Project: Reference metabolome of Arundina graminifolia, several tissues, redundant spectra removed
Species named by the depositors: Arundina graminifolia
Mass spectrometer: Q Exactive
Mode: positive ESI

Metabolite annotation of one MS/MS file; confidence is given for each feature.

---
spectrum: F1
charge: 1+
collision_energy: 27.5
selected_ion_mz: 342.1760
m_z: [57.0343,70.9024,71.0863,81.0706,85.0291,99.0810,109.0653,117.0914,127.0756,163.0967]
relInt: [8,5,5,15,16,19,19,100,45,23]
ann: ["C3H5O+",null,"C5H11+","C6H9+","C4H5O2+","C6H11O+","C7H9O+","C6H13O2+","C7H11O2+","C7H15O4+"]
Result: Ion C13H28NO9+, likely [M+NH4]+ of C13H24O9; structure open. Likely class: Fatty Acyls. Estimated probability 0.97.

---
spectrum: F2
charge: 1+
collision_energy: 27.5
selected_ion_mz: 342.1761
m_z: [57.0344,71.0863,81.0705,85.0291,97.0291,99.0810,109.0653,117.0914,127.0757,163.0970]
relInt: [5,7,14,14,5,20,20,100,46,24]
ann: ["C3H5O+","C5H11+","C6H9+","C4H5O2+","C5H5O2+","C6H11O+","C7H9O+","C6H13O2+","C7H11O2+","C7H15O4+"]
Result: Ion C13H28NO9+, likely [M+NH4]+ of C13H24O9; structure open. Likely class: Fatty Acyls. Estimated probability 0.97.

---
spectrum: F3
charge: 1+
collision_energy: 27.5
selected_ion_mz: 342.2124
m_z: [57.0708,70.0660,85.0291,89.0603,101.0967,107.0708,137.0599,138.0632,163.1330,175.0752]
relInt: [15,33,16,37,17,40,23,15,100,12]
ann: ["C4H9+",null,"C4H5O2+","C4H9O2+","C6H13O+","C4H11O3+","C8H9O2+",null,"C8H19O3+","C11H11O2+"]
Result: Ion formula C14H32NO8+; adduct and structure open. Likely class: Organooxygen compounds. Estimated probability 1.00.

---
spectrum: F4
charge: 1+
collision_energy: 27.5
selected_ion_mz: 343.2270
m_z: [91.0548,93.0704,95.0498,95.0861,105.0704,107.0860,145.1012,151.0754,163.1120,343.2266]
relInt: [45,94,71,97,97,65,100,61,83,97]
ann: ["C7H7+","C7H9+","C6H7O+","C7H11+","C8H9+","C8H11+","C11H13+","C9H11O2+","C11H15O+","C22H31O3+ precursor"]
Result: Ion formula C22H31O3+; adduct and structure open. Estimated probability 1.00.

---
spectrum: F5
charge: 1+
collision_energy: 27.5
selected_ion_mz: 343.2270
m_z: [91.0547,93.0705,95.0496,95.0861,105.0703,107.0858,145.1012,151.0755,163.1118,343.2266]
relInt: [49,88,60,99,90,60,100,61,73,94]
ann: ["C7H7+","C7H9+","C6H7O+","C7H11+","C8H9+","C8H11+","C11H13+","C9H11O2+","C11H15O+","C22H31O3+ precursor"]
Result: Ion formula C22H31O3+; adduct and structure open. Estimated probability 1.00.

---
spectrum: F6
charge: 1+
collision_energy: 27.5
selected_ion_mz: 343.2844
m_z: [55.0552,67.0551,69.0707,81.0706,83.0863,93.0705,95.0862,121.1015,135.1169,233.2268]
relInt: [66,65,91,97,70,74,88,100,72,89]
ann: ["C4H7+","C5H7+","C5H9+","C6H9+","C6H11+","C7H9+","C7H11+","C9H13+","C10H15+","C17H29+"]
Result: Lipid MG 17:1 (C20H38O4, [M+H]+); chains and positions are not fixed. Estimated probability 0.94.

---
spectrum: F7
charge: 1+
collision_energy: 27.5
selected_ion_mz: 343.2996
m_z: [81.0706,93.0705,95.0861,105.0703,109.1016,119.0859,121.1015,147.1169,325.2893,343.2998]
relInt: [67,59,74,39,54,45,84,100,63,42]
ann: ["C6H9+","C7H9+","C7H11+","C8H9+","C8H13+","C9H11+","C9H13+","C11H15+","C24H37+ loss of H2O","C24H39O+ precursor"]
Result: Ion formula C24H39O+; adduct and structure open. Estimated probability 0.99.

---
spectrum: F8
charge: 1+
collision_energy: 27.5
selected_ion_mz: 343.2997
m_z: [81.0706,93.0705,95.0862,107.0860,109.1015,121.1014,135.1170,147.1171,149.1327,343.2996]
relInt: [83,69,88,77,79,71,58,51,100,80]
ann: ["C6H9+","C7H9+","C7H11+","C8H11+","C8H13+","C9H13+","C10H15+","C11H15+","C11H17+","C24H39O+ precursor"]
Result: Ion formula C24H39O+; adduct and structure open. Likely class: Steroids and steroid derivatives. Estimated probability 1.00.

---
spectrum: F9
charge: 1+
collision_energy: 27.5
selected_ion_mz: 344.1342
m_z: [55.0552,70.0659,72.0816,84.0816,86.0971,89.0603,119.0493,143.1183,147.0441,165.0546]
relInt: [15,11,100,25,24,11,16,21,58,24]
ann: ["C4H7+",null,null,null,null,"C4H9O2+","C8H7O+",null,"C9H7O2+","C9H9O3+"]
Result: Ion formula C15H22NO8+; adduct and structure open. Estimated probability 1.00.

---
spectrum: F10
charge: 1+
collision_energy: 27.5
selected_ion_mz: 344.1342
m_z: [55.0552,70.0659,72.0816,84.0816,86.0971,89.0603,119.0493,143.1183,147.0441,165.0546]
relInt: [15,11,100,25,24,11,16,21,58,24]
ann: ["C4H7+",null,null,null,null,"C4H9O2+","C8H7O+",null,"C9H7O2+","C9H9O3+"]
Result: Ion formula C15H22NO8+; adduct and structure open. Estimated probability 1.00.

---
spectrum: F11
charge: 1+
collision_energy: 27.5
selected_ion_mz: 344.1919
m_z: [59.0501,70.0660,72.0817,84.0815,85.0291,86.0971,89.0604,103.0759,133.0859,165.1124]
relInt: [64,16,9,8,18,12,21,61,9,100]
ann: ["C3H7O+",null,null,null,"C4H5O2+",null,"C4H9O2+","C5H11O2+","C6H13O3+","C7H17O4+"]
Result: Ion C13H30NO9+, likely [M+NH4]+ of C13H26O9; structure open. Likely class: Organooxygen compounds. Estimated probability 0.97.
Chance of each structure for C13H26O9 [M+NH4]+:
  COCCOCCOCCOC1OC(CO)C(O)C(O)C1O (in silico) (0.16)
  other (0.84)

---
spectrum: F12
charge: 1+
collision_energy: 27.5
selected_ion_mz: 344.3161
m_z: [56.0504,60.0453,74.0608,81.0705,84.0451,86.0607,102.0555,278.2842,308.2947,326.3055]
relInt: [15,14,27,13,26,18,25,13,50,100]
ann: ["C3H6N+","C2H6NO+","C3H8NO+","C6H9+","C4H6NO+","C4H8NO+","C4H8NO2+","C19H36N+ loss of CH6O3","C20H38NO+ loss of 2 H2O","C20H40NO2+ loss of H2O"]
Result: Formula C20H41NO3 ([M+H]+), rings plus double bonds: 1. No structure assigned.

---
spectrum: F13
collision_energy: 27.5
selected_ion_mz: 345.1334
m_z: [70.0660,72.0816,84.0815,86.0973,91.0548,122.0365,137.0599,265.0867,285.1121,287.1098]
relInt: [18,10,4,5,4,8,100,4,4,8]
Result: Unknown.

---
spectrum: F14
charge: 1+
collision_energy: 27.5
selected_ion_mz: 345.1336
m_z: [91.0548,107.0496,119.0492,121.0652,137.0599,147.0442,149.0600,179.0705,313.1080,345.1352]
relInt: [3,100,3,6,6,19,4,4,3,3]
ann: [null,"C7H7O+","C8H7O+","C8H9O+","C8H9O2+","C9H7O2+","C9H9O2+","C10H11O3+",null,"C19H21O6+ precursor"]
Result: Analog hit: 3-(4-hydroxy-3-methoxyphenyl)propyl 3-(4-hydroxyphenyl)propanoate | COc1cc(CCCOC(=O)CCc2ccc(O)cc2)ccc1O | [M+H]+ | delta +13.9793 | +O -H2. That gives C19H20O6 ([M+H]+). Reads as CH2 oxidized to a carbonyl. Treat the relationship as a lead only.

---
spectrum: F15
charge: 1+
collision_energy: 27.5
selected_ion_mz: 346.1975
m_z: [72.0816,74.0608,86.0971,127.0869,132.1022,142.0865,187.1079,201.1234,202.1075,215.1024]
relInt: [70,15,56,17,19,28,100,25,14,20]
ann: ["C4H10N+","C3H8NO+","C5H12N+","C6H11N2O+","C6H14NO2+","C7H12NO2+","C8H15N2O3+","C9H17N2O3+","C9H16NO4+","C9H15N2O4+"]
Result: Ion C15H28N3O6+, likely [M+H]+ of C15H27N3O6; structure open. Likely class: Polypeptides. Estimated probability 0.94.
Chance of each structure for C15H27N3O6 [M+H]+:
  Val-Asp-Ile, CCC(C)C(NC(=O)C(CC(=O)O)NC(=O)C(N)C(C)C)C(=O)O (0.09)
  Val-Asp-Leu, CC(C)CC(NC(=O)C(CC(=O)O)NC(=O)C(N)C(C)C)C(=O)O (0.07)
  other (0.84)

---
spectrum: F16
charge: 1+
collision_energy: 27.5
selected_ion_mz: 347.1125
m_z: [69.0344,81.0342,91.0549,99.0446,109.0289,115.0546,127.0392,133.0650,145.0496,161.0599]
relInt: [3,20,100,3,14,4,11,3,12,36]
ann: [null,"C5H5O+","C7H7+",null,"C6H5O2+","C9H7+","C6H7O3+",null,"C6H9O4+","C10H9O2+"]
Result: Ion formula probably C18H19O7+. Estimated probability 0.58.

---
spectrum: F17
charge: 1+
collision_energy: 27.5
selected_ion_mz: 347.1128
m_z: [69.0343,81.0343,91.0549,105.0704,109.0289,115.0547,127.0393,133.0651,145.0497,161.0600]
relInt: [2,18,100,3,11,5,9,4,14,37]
ann: [null,"C5H5O+","C7H7+",null,"C6H5O2+","C9H7+","C6H7O3+",null,"C6H9O4+","C10H9O2+"]
Result: Ion formula probably C18H19O7+. Estimated probability 0.58.

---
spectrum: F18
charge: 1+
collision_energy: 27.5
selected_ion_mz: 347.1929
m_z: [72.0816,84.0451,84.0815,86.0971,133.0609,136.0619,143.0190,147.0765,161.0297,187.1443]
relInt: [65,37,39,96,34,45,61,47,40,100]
ann: ["C4H10N+","C4H6NO+","C5H10N+","C5H12N+","C4H9N2O3+",null,null,"C5H11N2O3+",null,"C9H19N2O2+"]
Result: Ion C14H27N4O6+, likely [M+H]+ of C14H26N4O6; structure open. Estimated probability 0.94.

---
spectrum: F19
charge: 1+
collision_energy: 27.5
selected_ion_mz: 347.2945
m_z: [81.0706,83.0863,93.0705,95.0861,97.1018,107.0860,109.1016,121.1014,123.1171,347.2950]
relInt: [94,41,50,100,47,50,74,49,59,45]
ann: ["C6H9+","C6H11+","C7H9+","C7H11+","C7H13+","C8H11+","C8H13+","C9H13+","C9H15+","C23H39O2+ precursor"]
Result: Ion formula C23H39O2+; adduct and structure open. Estimated probability 0.99.

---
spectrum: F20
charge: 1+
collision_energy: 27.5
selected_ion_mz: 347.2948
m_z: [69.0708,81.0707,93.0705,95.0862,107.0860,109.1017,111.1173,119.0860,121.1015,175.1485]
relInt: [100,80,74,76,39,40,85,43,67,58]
ann: ["C5H9+","C6H9+","C7H9+","C7H11+","C8H11+","C8H13+","C8H15+","C9H11+","C9H13+","C13H19+"]
Result: Ion formula C23H39O2+; adduct and structure open. Estimated probability 0.99.

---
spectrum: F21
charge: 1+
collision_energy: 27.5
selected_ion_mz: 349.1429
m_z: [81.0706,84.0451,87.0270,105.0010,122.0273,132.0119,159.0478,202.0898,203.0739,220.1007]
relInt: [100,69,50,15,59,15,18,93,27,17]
ann: ["C6H9+","C4H6NO+","C4H7S+","C3H5O2S+","C3H8NO2S+","C4H6NO2S+","C7H11O2S+","C9H16NO2S+","C9H15O3S+","C9H18NO3S+"]
Result: Ion C14H25N2O6S+, likely [M+H]+ of C14H24N2O6S; structure open. Likely class: Carboxylic acids and derivatives. Estimated probability 0.91.

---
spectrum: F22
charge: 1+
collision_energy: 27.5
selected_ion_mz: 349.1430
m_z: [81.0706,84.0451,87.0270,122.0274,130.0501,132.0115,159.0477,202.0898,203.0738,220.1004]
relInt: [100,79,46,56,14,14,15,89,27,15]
ann: ["C6H9+","C4H6NO+","C4H7S+","C3H8NO2S+","C5H8NO3+","C4H6NO2S+","C7H11O2S+","C9H16NO2S+","C9H15O3S+","C9H18NO3S+"]
Result: Ion C14H25N2O6S+, likely [M+H]+ of C14H24N2O6S; structure open. Likely class: Carboxylic acids and derivatives. Estimated probability 0.91.

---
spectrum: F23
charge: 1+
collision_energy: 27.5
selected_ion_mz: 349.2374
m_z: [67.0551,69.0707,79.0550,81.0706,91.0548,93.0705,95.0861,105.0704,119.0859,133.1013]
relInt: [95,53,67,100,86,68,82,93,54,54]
ann: ["C5H7+","C5H9+","C6H7+","C6H9+","C7H7+","C7H9+","C7H11+","C8H9+","C9H11+","C10H13+"]
Result: Ion formula C21H33O4+; adduct and structure open. Estimated probability 1.00.
Chance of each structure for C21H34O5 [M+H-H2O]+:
  CCC=CCC1C(=O)C=CC1CCCCCCCC(=O)OCC(O)CO (0.38)
  other (0.62)

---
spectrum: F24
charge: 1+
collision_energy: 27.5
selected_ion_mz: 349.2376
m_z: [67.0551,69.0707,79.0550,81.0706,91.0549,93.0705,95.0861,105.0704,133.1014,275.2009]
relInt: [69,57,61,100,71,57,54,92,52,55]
ann: ["C5H7+","C5H9+","C6H7+","C6H9+","C7H7+","C7H9+","C7H11+","C8H9+","C10H13+","C18H27O2+ loss of C3H6O2"]
Result: Ion formula C21H33O4+; adduct and structure open. Estimated probability 1.00.
Chance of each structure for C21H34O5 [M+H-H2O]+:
  CCC=CCC1C(=O)C=CC1CCCCCCCC(=O)OCC(O)CO (0.38)
  other (0.62)

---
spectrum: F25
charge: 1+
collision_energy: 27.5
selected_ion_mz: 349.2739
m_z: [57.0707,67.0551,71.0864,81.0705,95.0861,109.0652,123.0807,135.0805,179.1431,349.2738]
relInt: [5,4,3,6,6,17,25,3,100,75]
ann: ["C4H9+",null,null,"C6H9+","C7H11+","C7H9O+","C8H11O+",null,"C12H19O+","C22H37O3+ precursor"]
Result: Ion formula C22H37O3+; adduct and structure open. Likely class: Fatty Acyls. Estimated probability 1.00.

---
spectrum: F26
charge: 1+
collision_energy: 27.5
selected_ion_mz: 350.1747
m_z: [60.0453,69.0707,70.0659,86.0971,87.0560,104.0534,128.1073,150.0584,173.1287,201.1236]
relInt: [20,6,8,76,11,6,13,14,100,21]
ann: ["C2H6NO+","C5H9+","C4H8N+","C5H12N+","C3H7N2O+","C4H10NS+","C7H14NO+","C5H12NO2S+","C8H17N2O2+","C9H17N2O3+"]
Result: Ion C14H28N3O5S+, likely [M+H]+ of C14H27N3O5S; structure open. Likely class: Carboxylic acids and derivatives. Estimated probability 0.98.
Chance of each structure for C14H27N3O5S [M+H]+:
  Ser-Ile-Met, CCC(C)C(NC(=O)C(N)CO)C(=O)NC(CCSC)C(=O)O (0.11)
  Ser-Leu-Met, CSCCC(NC(=O)C(CC(C)C)NC(=O)C(N)CO)C(=O)O (0.06)
  other (0.83)

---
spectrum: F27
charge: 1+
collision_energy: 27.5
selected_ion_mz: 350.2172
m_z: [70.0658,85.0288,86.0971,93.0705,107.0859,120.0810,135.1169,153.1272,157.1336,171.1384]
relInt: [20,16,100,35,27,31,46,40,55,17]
ann: [null,"C4H5O2+",null,"C7H9+","C8H11+",null,"C10H15+","C10H17O+",null,"C10H19O2+"]
Result: Ion formula C16H32NO7+; adduct and structure open. Likely class: Prenol lipids. Estimated probability 1.00.

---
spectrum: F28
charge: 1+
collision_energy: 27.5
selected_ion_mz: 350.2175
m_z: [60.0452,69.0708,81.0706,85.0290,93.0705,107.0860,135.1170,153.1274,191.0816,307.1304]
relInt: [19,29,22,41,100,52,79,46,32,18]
ann: [null,"C5H9+","C6H9+","C4H5O2+","C7H9+","C8H11+","C10H15+","C10H17O+",null,null]
Result: Ion formula C16H32NO7+; adduct and structure open. Likely class: Prenol lipids. Estimated probability 1.00.

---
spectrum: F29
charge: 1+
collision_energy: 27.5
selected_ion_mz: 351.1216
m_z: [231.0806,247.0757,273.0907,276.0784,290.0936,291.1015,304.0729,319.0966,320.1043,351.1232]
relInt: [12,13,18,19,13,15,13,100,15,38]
ann: ["C17H11O+","C17H11O2+",null,"C18H12O3+•","C19H14O3+•","C19H15O3+ loss of C2H4O2","C19H12O4+•","C20H15O4+ loss of CH4O","C20H16O4+•","C21H19O5+ precursor"]
Result: Ion formula C21H19O5+; adduct and structure open. Estimated probability 1.00.

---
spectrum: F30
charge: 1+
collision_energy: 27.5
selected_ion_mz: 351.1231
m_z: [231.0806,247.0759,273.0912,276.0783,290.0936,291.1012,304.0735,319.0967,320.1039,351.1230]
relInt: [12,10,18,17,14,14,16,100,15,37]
ann: ["C17H11O+","C17H11O2+","C19H13O2+ loss of C2H6O3","C18H12O3+•","C19H14O3+•",null,"C19H12O4+•","C20H15O4+ loss of CH4O",null,"C21H19O5+ precursor"]
Result: Ion formula C21H19O5+; adduct and structure open. Estimated probability 1.00.

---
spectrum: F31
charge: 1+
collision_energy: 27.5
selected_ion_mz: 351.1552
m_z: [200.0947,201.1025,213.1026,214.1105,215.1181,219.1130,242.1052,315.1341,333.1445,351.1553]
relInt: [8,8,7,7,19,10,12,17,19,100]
ann: ["C12H12N2O+•","C12H13N2O+","C13H13N2O+","C13H14N2O+•","C13H15N2O+","C12H15N2O2+","C14H14N2O2+•","C17H19N2O4+ loss of 2 H2O","C17H21N2O5+ loss of H2O","C17H23N2O6+ precursor"]
Result: Ion C17H23N2O6+, likely [M+H]+ of C17H22N2O6; structure open. Estimated probability 0.80.

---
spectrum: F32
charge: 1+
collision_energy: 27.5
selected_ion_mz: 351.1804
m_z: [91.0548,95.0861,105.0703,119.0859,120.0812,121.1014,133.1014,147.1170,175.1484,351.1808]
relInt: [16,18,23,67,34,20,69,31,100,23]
ann: ["C7H7+","C7H11+","C8H9+","C9H11+",null,"C9H13+","C10H13+","C11H15+","C13H19+","C19H27O6+ precursor"]
Result: C19H27O6+ fits the precursor and fragments; [M+H]+ of C19H26O6. Structure not assigned.

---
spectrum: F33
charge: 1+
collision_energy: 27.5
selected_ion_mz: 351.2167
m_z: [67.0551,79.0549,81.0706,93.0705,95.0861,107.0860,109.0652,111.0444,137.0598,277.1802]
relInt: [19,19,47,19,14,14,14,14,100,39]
ann: ["C5H7+","C6H7+","C6H9+","C7H9+","C7H11+","C8H11+","C7H9O+","C6H7O2+","C8H9O2+","C17H25O3+ loss of C3H6O2"]
Result: Ion formula C20H31O5+; adduct and structure open. Estimated probability 0.99.

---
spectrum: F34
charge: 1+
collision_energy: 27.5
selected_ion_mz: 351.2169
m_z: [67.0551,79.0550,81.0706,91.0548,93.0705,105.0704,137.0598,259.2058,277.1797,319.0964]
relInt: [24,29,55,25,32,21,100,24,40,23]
ann: ["C5H7+","C6H7+","C6H9+","C7H7+","C7H9+","C8H9+","C8H9O2+","C18H27O+ loss of C2H4O4","C17H25O3+ loss of C3H6O2",null]
Result: Ion formula C20H31O5+; adduct and structure open. Estimated probability 0.99.

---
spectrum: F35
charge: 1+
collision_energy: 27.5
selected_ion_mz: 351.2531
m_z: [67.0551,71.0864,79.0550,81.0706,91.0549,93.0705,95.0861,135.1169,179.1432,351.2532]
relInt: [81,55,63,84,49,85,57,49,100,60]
ann: ["C5H7+","C5H11+","C6H7+","C6H9+","C7H7+","C7H9+","C7H11+","C10H15+","C12H19O+","C21H35O4+ precursor"]
Result: Ion formula C21H35O4+; adduct and structure open. Estimated probability 1.00.

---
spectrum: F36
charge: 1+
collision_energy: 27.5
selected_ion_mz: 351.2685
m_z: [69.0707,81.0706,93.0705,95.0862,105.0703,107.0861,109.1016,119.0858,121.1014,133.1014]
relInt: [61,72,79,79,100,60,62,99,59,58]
ann: ["C5H9+","C6H9+","C7H9+","C7H11+","C8H9+","C8H11+","C8H13+","C9H11+","C9H13+","C10H13+"]
Result: Ion formula C25H35O+; adduct and structure open. Likely class: Prenol lipids. Estimated probability 1.00.

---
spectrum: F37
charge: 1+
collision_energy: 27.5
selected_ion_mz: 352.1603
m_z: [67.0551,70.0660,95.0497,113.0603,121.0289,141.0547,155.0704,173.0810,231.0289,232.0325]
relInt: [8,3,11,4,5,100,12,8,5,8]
ann: ["C5H7+",null,"C6H7O+",null,"C7H5O2+","C7H9O3+","C8H11O3+","C8H13O4+",null,null]
Result: Ion C14H26NO9+, likely [M+NH4]+ of C14H22O9; structure open. Estimated probability 0.96.

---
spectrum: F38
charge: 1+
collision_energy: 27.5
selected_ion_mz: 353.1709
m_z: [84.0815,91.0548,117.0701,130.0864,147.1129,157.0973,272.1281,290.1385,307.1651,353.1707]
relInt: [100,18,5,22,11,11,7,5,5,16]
ann: ["C5H10N+","C7H7+","C9H9+","C6H12NO2+","C6H15N2O2+","C7H13N2O2+","C16H18NO3+ loss of CH7NO3","C16H20NO4+ loss of CH5NO2","C16H23N2O4+ loss of CH2O2","C17H25N2O6+ precursor"]
Result: Ion C17H25N2O6+, likely [M+H]+ of C17H24N2O6; structure open. Likely class: Carboxylic acids and derivatives. Estimated probability 0.98.
